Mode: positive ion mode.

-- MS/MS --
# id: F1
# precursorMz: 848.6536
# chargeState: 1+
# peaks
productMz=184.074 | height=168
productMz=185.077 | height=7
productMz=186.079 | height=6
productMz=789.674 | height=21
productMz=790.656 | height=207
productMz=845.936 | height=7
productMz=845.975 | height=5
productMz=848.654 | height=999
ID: ether phosphatidylcholine; PC O-42:6; C50H90NO7P; [M+H]+. RT 7.7 min.
Peak assignments: m/z 184.074 C5H15NO4P+; m/z 848.654 C50H91NO7P+ precursor

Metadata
Source: Homo sapiens
Clinical group: treatment-resistant depression
Time: about 3 weeks, before tenth ECT
Material: blood plasma
Treatment: electroconvulsive therapy
Method: QTOF positive mode
Study: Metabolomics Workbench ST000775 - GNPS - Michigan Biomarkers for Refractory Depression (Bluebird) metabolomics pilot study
